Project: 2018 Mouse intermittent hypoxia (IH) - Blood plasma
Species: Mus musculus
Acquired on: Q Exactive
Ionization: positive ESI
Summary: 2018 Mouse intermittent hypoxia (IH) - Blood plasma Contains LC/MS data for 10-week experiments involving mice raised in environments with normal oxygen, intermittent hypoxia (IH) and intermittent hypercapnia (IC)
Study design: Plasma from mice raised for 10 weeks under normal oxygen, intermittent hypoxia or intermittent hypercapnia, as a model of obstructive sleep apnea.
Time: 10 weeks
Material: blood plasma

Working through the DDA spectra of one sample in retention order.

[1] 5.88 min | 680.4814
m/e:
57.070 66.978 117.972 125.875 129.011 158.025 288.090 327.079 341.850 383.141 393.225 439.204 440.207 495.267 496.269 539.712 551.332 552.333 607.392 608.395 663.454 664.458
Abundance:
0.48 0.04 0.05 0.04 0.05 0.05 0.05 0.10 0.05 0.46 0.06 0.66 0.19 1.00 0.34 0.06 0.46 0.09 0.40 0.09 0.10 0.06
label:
[C4H9+] - - - - - - [C18H16O4P+] - [C22H24O4P+] - [C26H32O4P+] - [C30H40O4P+] - - - - [C38H56O4P+ (loss of C4H11N)] - [C42H64O4P+ (loss of NH3)] -
Interpretation: [M+NH4]+ of C42H63O4P: Tris(2,4-di-tert-butylphenyl)phosphate, CC(C)(C)c1ccc(OP(=O)(Oc2ccc(C(C)(C)C)cc2C(C)(C)C)Oc2ccc(C(C)(C)C)cc2C(C)(C)C)c(C(C)(C)C)c1, or an isomer much like it. Estimated probability 0.92.
Candidates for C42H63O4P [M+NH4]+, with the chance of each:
Tris(2,4-di-tert-butylphenyl)phosphate, CC(C)(C)c1ccc(OP(=O)(Oc2ccc(C(C)(C)C)cc2C(C)(C)C)Oc2ccc(C(C)(C)C)cc2C(C)(C)C)c(C(C)(C)C)c1, p=0.48
something else, p=0.52

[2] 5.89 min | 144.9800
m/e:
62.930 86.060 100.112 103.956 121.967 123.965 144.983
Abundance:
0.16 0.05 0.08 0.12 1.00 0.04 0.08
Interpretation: No confident match or formula.

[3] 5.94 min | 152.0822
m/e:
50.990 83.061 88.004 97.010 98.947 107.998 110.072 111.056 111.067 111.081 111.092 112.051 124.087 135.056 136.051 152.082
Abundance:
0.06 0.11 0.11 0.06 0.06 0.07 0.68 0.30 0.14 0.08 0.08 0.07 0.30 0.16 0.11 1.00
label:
- [C4H7N2+ (loss of C3H3NO)] - - - - [C5H8N3+ (loss of C2H2O)] [C5H7N2O+ (loss of C2H3N)] - - - [C4H6N3O+ (loss of C3H4)] [C6H10N3+ (loss of CO)] [C7H7N2O+ (loss of NH3)] [C6H6N3O+ (loss of CH4)] [precursor]
Interpretation: Ion formula C7H10N3O+; adduct and structure open. Estimated probability 1.00.

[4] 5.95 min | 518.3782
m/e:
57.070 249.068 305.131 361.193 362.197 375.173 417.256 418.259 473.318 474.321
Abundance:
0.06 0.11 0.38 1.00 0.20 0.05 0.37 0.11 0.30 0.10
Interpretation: No annotation.

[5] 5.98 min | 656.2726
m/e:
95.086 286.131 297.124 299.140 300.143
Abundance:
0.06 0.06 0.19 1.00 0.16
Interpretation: Not annotated.

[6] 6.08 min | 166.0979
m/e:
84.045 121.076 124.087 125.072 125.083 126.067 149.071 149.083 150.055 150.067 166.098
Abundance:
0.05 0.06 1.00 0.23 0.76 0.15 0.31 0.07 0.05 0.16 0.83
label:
[C4H6NO+ (loss of C4H6N2)] [C7H9N2+ (loss of CH3NO)] [C6H10N3+ (loss of C2H2O)] [C6H9N2O+ (loss of C2H3N)] - [C5H8N3O+ (loss of C3H4)] [C8H9N2O+ (loss of NH3)] - - [C7H8N3O+ (loss of CH4)] [precursor]
Interpretation: Ion formula C8H12N3O+; adduct and structure open. Estimated probability 0.96.

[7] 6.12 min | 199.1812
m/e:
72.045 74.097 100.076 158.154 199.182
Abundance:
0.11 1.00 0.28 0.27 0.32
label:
[C3H6NO+] [C4H12N+] [C5H10NO+ (loss of C6H13N)] [C9H20NO+ (loss of C2H3N)] [precursor]
Interpretation: Likely formula C11H22N2O ([M+H]+, ion C11H23N2O+). Likely class: Organic carbonic acids and derivatives. Estimated probability 0.94.
Candidates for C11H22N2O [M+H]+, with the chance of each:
3-cyclohexyl-1,1-diethylurea, CCN(CC)C(=O)NC1CCCCC1, p=0.30
something else, p=0.70

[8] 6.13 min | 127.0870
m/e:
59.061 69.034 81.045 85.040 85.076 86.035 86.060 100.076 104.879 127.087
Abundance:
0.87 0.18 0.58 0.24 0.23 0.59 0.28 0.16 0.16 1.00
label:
[C2H7N2+ (loss of C4H4O)] [C4H5O+ (loss of C2H6N2)] [C4H5N2+ (loss of C2H6O)] [C3H5N2O+ (loss of C3H6)] [C4H9N2+ (loss of C2H2O)] - [C4H8NO+ (loss of C2H3N)] [C5H10NO+ (loss of HCN)] - [precursor]
Interpretation: Ion formula C6H11N2O+; adduct and structure open. Estimated probability 0.98.

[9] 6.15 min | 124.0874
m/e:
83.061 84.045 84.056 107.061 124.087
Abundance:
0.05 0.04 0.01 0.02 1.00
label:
[C4H7N2+ (loss of C2H3N)] - [C3H6N3+ (loss of C3H4)] [C6H7N2+ (loss of NH3)] [precursor]
Interpretation: Ion formula C6H10N3+; adduct and structure open. Estimated probability 1.00.

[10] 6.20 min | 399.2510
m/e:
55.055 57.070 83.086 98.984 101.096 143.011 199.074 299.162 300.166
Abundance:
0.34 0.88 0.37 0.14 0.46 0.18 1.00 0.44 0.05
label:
[C4H7+] [C4H9+ (piece *CCCC)] [C6H11+] [H4O4P+] [C6H13O+ (piece *CCOCCCC)] [C2H8O5P+] [C6H16O5P+] [C12H28O6P+ (piece *OP(=O)(OCCOCCCC)OCCOCCCC)] -
Interpretation: Best structure, with high confidence: Tri(butoxyethyl)phosphate, CCCCOCCOP(=O)(OCCOCCCC)OCCOCCCC (C18H39O7P, [M+H]+). Likely class: Organic phosphoric acids and derivatives. Estimated probability 0.97.
Candidates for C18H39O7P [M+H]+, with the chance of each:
Tri(butoxyethyl)phosphate, CCCCOCCOP(=O)(OCCOCCCC)OCCOCCCC, p=0.97
something else, p=0.03

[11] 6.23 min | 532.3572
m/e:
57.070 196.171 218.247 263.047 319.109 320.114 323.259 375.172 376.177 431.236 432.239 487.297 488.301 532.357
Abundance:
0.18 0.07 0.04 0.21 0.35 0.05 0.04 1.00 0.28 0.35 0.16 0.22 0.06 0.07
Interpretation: Not annotated.

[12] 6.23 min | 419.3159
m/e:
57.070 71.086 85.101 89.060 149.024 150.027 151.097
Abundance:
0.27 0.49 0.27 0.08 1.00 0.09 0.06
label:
[C4H9+] [C5H11+] [C6H13+] - [C8H5O3+] - [C6H15O4+]
Interpretation: Precursor ion composition C26H43O4+; no structure assigned.

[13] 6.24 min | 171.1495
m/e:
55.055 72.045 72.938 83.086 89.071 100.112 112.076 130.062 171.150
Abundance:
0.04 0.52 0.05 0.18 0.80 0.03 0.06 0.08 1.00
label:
[C4H7+] [C3H6NO+ (loss of C6H13N)] - [C6H11+ (loss of C3H8N2O)] [C3H9N2O+ (loss of C6H10)] [C6H14N+ (loss of C3H5NO)] [C6H10NO+ (loss of C3H9N)] - [precursor]
Interpretation: Likely formula C9H18N2O ([M+H]+, ion C9H19N2O+). Estimated probability 0.89.
Candidates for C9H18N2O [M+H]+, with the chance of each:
3-Cyclohexyl-1,1-dimethylurea, CN(C)C(=O)NC1CCCCC1, p=0.28
something else, p=0.72

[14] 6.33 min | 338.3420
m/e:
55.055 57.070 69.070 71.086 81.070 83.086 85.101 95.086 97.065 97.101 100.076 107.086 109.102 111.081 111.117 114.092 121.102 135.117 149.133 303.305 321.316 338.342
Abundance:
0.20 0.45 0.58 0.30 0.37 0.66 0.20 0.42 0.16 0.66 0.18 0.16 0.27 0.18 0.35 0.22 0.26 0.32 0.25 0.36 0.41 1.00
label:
[C4H7+] [C4H9+] [C5H9+] [C5H11+] [C6H9+] [C6H11+] [C6H13+] [C7H11+] [C6H9O+] [C7H13+] [C5H10NO+] [C8H11+] [C8H13+] [C7H11O+] [C8H15+] [C6H12NO+] [C9H13+] [C10H15+] [C11H17+] [C22H39+ (loss of H2O + NH3)] [C22H41O+ (loss of NH3)] [precursor]
Interpretation: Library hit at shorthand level: FA 22:1 amide | C22H43NO | [M+H]+.

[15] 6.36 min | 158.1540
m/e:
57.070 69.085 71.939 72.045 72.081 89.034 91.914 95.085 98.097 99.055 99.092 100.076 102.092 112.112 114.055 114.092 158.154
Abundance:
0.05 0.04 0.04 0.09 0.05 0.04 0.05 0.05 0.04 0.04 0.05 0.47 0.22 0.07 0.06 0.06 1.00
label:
[C4H9+] - - [C3H6NO+ (loss of C6H14)] [C4H10N+ (loss of C5H10O)] - - [C7H11+ (loss of C2H9NO)] [C6H12N+ (loss of C3H8O)] - - [C5H10NO+ (loss of C4H10)] [C5H12NO+ (loss of C4H8)] [C7H14N+ (loss of C2H6O)] - [C6H12NO+ (loss of C3H8)] [precursor]
Interpretation: Likely formula C9H19NO ([M+H]+, ion C9H20NO+). Estimated probability 0.96.
Candidates, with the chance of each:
4-butyl-4-methylmorpholin-4-ium, CCCC[N+]1(C)CCOCC1 as [M]+, p=0.19
2-butyl-3-ethyl-1,3-oxazolidine, CCCCC1OCCN1CC as [M+H]+, p=0.03
something else, p=0.78

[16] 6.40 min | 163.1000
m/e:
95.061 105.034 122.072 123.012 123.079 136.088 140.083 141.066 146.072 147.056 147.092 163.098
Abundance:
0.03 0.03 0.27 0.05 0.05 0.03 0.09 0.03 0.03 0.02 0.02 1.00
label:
[C5H7N2+ (loss of C3H4N2)] - [C6H8N3+ (loss of C2H3N)] - [C6H9N3+•] [C7H10N3+ (loss of HCN)] - - [C8H8N3+ (loss of NH3)] - - [precursor]
Interpretation: Ion formula C8H11N4+; adduct and structure open. Estimated probability 0.92.

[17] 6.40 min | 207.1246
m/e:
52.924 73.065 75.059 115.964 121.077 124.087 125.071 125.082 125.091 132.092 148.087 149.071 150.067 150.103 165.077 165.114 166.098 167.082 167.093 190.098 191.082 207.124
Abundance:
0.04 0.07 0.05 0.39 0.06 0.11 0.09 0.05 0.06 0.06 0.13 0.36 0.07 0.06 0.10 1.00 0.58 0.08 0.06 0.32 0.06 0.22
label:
- [C4H9O+] - - [C7H9N2+ (loss of C3H6N2O)] [C6H10N3+ (loss of C4H5NO)] [C6H9N2O+ (loss of C4H6N2)] [C5H9N4+ (loss of C5H6O)] - - [C8H10N3+ (loss of C2H5NO)] [C8H9N2O+ (loss of C2H6N2)] [C7H8N3O+ (loss of C3H7N)] [C8H12N3+ (loss of C2H3NO)] [C7H9N4O+ (loss of C3H6)] [C8H13N4+ (loss of C2H2O)] [C8H12N3O+ (loss of C2H3N)] - [C7H11N4O+ (loss of C3H4)] [C10H12N3O+ (loss of NH3)] - [precursor]
Interpretation: Ion formula C10H15N4O+; adduct and structure open. Estimated probability 0.99.

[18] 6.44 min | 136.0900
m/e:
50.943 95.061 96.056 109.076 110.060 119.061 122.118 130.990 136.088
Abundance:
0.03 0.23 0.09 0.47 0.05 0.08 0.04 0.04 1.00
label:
- [C5H7N2+ (loss of C2H3N)] [C4H6N3+ (loss of C3H4)] [C6H9N2+ (loss of HCN)] - [C7H7N2+ (loss of NH3)] - - [precursor]
Interpretation: Ion formula C7H10N3+; adduct and structure open. Estimated probability 0.92.

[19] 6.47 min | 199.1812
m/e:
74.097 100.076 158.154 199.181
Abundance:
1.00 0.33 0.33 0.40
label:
[C4H12N+] [C5H10NO+ (loss of C6H13N)] [C9H20NO+ (loss of C2H3N)] [precursor]
Interpretation: Ion formula C11H23N2O+; adduct and structure open. Estimated probability 0.98.

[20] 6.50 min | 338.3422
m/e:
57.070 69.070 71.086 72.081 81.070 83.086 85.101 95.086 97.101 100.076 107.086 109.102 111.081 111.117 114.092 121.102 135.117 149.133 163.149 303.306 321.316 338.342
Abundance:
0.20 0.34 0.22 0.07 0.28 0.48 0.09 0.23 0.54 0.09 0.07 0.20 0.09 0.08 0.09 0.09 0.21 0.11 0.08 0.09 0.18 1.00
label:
[C4H9+] [C5H9+] [C5H11+] - [C6H9+] [C6H11+] [C6H13+] [C7H11+] [C7H13+] [C5H10NO+] [C8H11+] [C8H13+] [C7H11O+] [C8H15+] [C6H12NO+] [C9H13+] [C10H15+] [C11H17+] [C12H19+] [C22H39+ (loss of H2O + NH3)] [C22H41O+ (loss of NH3)] [precursor]
Interpretation: Lipid FA 22:1 amide (C22H43NO, [M+H]+), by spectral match. Double-bond position and branching are not determined.

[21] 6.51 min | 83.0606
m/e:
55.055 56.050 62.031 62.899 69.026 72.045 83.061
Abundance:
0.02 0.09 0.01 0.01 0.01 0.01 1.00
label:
- [C3H6N+ (loss of HCN)] - - - - [precursor]
Interpretation: Likely formula C4H6N2 ([M+H]+, ion C4H7N2+). Estimated probability 0.99.
Candidates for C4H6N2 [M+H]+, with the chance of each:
Fomepizole, Cc1cn[nH]c1, p=0.24
1-Methylimidazole, Cn1ccnc1, p=0.06
4-methylimidazole, Cc1cnc[nH]1, p=0.06
something else, p=0.64

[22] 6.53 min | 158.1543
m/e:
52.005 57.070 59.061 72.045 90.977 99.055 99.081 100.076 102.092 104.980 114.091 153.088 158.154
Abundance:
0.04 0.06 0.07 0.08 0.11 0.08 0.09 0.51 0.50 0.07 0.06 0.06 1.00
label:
- [C4H9+] - [C3H6NO+ (loss of C6H14)] - - [C6H11O+ (loss of C3H9N)] [C5H10NO+ (loss of C4H10)] [C5H12NO+ (loss of C4H8)] - [C6H12NO+ (loss of C3H8)] - [precursor]
Interpretation: Likely formula C9H19NO ([M+H]+, ion C9H20NO+). Estimated probability 0.93.

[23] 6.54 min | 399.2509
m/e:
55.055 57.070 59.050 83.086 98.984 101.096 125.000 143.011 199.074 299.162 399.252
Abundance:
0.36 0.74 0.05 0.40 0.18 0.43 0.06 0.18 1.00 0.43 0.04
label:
[C4H7+] [C4H9+ (piece *CCCC)] [C3H7O+] [C6H11+] [H4O4P+] [C6H13O+ (piece *CCOCCCC)] [C2H6O4P+] [C2H8O5P+] [C6H16O5P+] [C12H28O6P+ (piece *OP(=O)(OCCOCCCC)OCCOCCCC)] [precursor]
Interpretation: Best structure, with high confidence: Tri(butoxyethyl)phosphate, CCCCOCCOP(=O)(OCCOCCCC)OCCOCCCC (C18H39O7P, [M+H]+). Estimated probability 0.97.
Candidates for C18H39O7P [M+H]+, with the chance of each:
Tri(butoxyethyl)phosphate, CCCCOCCOP(=O)(OCCOCCCC)OCCOCCCC, p=0.97
something else, p=0.03

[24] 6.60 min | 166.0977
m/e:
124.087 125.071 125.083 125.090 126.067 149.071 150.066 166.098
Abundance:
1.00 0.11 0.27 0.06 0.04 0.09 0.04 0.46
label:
[C6H10N3+ (loss of C2H2O)] [C6H9N2O+ (loss of C2H3N)] - - [C5H8N3O+ (loss of C3H4)] [C8H9N2O+ (loss of NH3)] [C7H8N3O+ (loss of CH4)] [precursor]
Interpretation: Ion formula C8H12N3O+; adduct and structure open. Estimated probability 0.99.

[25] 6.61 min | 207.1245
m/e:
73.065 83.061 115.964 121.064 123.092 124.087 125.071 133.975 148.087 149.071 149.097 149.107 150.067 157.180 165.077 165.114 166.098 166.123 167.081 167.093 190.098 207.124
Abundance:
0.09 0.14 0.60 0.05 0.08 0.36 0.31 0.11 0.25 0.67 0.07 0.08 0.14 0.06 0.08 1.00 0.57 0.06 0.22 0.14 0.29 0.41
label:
[C4H9O+] [C4H7N2+] - [C8H9O+ (loss of C2H6N4)] [C7H11N2+ (loss of C3H4N2O)] [C6H10N3+ (loss of C4H5NO)] [C6H9N2O+ (loss of C4H6N2)] - [C8H10N3+ (loss of C2H5NO)] [C8H9N2O+ (loss of C2H6N2)] - [C9H13N2+ (loss of CH2N2O)] [C7H8N3O+ (loss of C3H7N)] - [C7H9N4O+ (loss of C3H6)] [C8H13N4+ (loss of C2H2O)] [C8H12N3O+ (loss of C2H3N)] - - [C7H11N4O+ (loss of C3H4)] [C10H12N3O+ (loss of NH3)] [precursor]
Interpretation: Ion formula C10H15N4O+; adduct and structure open. Estimated probability 0.99.
